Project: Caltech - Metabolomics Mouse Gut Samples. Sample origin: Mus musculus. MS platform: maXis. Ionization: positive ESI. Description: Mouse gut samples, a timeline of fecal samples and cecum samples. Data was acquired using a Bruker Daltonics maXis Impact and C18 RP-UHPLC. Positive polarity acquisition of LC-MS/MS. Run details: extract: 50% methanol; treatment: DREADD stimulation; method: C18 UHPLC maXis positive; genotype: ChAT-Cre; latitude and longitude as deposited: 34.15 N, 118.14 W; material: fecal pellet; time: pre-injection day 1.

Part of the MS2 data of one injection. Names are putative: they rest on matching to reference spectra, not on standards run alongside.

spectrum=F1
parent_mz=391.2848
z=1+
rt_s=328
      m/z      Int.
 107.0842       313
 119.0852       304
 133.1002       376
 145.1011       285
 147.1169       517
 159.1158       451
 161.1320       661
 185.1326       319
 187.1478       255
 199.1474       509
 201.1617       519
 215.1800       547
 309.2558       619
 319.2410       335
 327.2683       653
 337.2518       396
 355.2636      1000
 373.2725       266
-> Level 2: 12-Ketolithocholic acid | C24H38O4 | [M+H]+ | CC(CCC(=O)O)C1CCC2C3CCC4CC(O)CCC4(C)C3CC(=O)C12C A positional isomer or stereoisomer could give the same spectrum. Class: Steroids and steroid derivatives.

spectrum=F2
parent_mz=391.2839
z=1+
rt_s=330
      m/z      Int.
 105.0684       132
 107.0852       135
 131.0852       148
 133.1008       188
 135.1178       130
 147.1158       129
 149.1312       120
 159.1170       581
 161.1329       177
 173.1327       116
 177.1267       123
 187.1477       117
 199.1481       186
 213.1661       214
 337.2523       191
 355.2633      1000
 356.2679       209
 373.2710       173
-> cholic acid, CC(CCC(=O)O)C1CCC2C3C(O)CC4CC(O)CCC4(C)C3CC(O)C12C or a close isomer (C24H40O5, [M+H-H2O]+). (p = 0.93).
Structure candidates, most likely first: 3alpha,12alpha-Dihydroxy-5beta-chol-8-en-24-oic Acid, CC(CCC(=O)O)C1CCC2C3=C(CC(O)C21C)C1(C)CCC(O)CC1CC3 as [M+H]+: 0.16; cholic acid, CC(CCC(=O)O)C1CCC2C3C(O)CC4CC(O)CCC4(C)C3CC(O)C12C as [M+H-H2O]+: 0.10; avicholic acid, CC(CCC(=O)O)C1C(O)CC2C3C(O)CC4CC(O)CCC4(C)C3CCC21C as [M+H-H2O]+: 0.03; other: 0.71

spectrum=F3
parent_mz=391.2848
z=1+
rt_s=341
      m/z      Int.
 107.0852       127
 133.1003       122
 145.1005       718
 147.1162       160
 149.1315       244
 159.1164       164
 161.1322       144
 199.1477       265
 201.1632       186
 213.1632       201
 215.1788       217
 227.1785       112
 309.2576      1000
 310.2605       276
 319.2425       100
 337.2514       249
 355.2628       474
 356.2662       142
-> Putatively 12-Ketolithocholic acid (C24H38O4, [M+H]+): CC(CCC(=O)O)C1CCC2C3CCC4CC(O)CCC4(C)C3CC(=O)C12C No standard was run, so an isomer is possible. Compound class: Steroids and steroid derivatives.

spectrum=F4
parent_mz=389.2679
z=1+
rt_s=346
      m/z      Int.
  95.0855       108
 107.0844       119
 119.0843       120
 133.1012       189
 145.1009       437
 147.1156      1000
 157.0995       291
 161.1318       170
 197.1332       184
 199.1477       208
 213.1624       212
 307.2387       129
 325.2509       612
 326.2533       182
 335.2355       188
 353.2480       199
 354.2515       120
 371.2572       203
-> Ion formula C24H37O4+; adduct and structure open. Likely class: Steroids and steroid derivatives. (p = 1.00)

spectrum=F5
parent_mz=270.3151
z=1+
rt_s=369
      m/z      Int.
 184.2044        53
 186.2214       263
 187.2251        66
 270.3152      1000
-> Ion formula C18H40N+; adduct and structure open. Likely class: Organonitrogen compounds. (p = 1.00)

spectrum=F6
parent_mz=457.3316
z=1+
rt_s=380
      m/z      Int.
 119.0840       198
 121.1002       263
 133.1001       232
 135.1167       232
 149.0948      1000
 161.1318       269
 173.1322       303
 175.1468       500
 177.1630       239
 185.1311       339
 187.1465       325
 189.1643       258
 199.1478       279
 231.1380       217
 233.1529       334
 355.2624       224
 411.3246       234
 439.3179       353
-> Ion formula C29H45O4+; adduct and structure open. (p = 1.00)

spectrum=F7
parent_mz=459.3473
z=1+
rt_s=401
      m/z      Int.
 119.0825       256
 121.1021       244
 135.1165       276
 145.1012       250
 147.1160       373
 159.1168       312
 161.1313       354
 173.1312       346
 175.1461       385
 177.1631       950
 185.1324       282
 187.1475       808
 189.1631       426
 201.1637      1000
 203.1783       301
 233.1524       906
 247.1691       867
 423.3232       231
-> Ion C29H47O4+, likely [M+H]+ of C29H46O4; structure open. Likely class: Prenol lipids. (p = 0.98)
